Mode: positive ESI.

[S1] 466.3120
{337.251 (rel. int. 1.000)[C24H33O+]  412.283 (rel. int. 0.701)  319.241 (rel. int. 0.636)[C24H31+]  227.143 (rel. int. 0.466)[C16H19O+]  209.133 (rel. int. 0.452)[C16H17+]  213.164 (rel. int. 0.352)[C16H21+]  338.255 (rel. int. 0.305)  227.180 (rel. int. 0.257)[C17H23+]  199.150 (rel. int. 0.254)[C15H19+]  413.287 (rel. int. 0.251)  158.083 (rel. int. 0.218)[C7H12NO3+]  320.245 (rel. int. 0.164)  185.133 (rel. int. 0.156)[C14H17+]  159.119 (rel. int. 0.136)[C12H15+]  225.164 (rel. int. 0.135)[C17H21+]  201.165 (rel. int. 0.134)[C15H21+]  211.150 (rel. int. 0.128)[C16H19+]  229.159 (rel. int. 0.123)[C16H21O+]  228.147 (rel. int. 0.121)  241.195 (rel. int. 0.108)[C18H25+]  241.159 (rel. int. 0.107)[C17H21O+]  295.241 (rel. int. 0.100)  237.163 (rel. int. 0.095)[C18H21+]  161.134 (rel. int. 0.093)[C12H17+]  171.119 (rel. int. 0.091)[C13H15+]  243.174 (rel. int. 0.089)[C17H23O+]  228.182 (rel. int. 0.080)  173.133 (rel. int. 0.079)[C13H17+]}
C26H43NO6, [M+H]+: glycocholic acid or an isomer (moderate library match). CC(CCC(=O)NCC(=O)O)C1CCC2C3C(O)CC4CC(O)CCC4(C)C3CC(O)C12C. Class: Lipids and lipid-like molecules > Steroids and steroid derivatives. RT = 9.8 min

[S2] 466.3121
{337.251 (rel. int. 1.000)[C24H33O+]  412.283 (rel. int. 0.645)  319.241 (rel. int. 0.584)[C24H31+]  227.143 (rel. int. 0.452)[C16H19O+]  209.133 (rel. int. 0.434)[C16H17+]  338.255 (rel. int. 0.254)  413.286 (rel. int. 0.240)  227.180 (rel. int. 0.235)[C17H23+]  199.149 (rel. int. 0.212)[C15H19+]  213.164 (rel. int. 0.201)[C16H21+]  320.244 (rel. int. 0.195)  158.083 (rel. int. 0.163)[C7H12NO3+]  241.197 (rel. int. 0.136)[C18H25+]  211.148 (rel. int. 0.133)[C16H19+]  225.164 (rel. int. 0.132)[C17H21+]  157.102 (rel. int. 0.122)[C12H13+]  169.102 (rel. int. 0.112)[C13H13+]  223.148 (rel. int. 0.110)[C17H19+]  159.119 (rel. int. 0.106)[C12H15+]  241.159 (rel. int. 0.105)[C17H21O+]  293.225 (rel. int. 0.102)  228.147 (rel. int. 0.097)  171.118 (rel. int. 0.096)[C13H15+]  243.174 (rel. int. 0.095)[C17H23O+]  229.158 (rel. int. 0.092)[C16H21O+]  210.137 (rel. int. 0.085)  237.163 (rel. int. 0.083)[C18H21+]  295.204 (rel. int. 0.081)}
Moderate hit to glycocholic acid, CC(CCC(=O)NCC(=O)O)C1CCC2C3C(O)CC4CC(O)CCC4(C)C3CC(O)C12C; C26H43NO6 as [M+H]+. The formula is firmer than the structure. (Lipids and lipid-like molecules > Steroids and steroid derivatives). RT = 9.9 min

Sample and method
Organism or sample type: Streptomyces
MS platform: Bruker maXis ESI Quadrupole TOF
Preparation in this study: Strains grown on YPM agar up to 14 days; agar cores extracted with MeOH, SPE (Evolute ABN), C18 UPLC with water/MeOH 0.1% formic acid gradient, Bruker maXis Q-TOF positive ESI, m/z 150-1550.
Material: agar culture extract
Medium: YPM agar
Extract: methanol, solid phase extraction
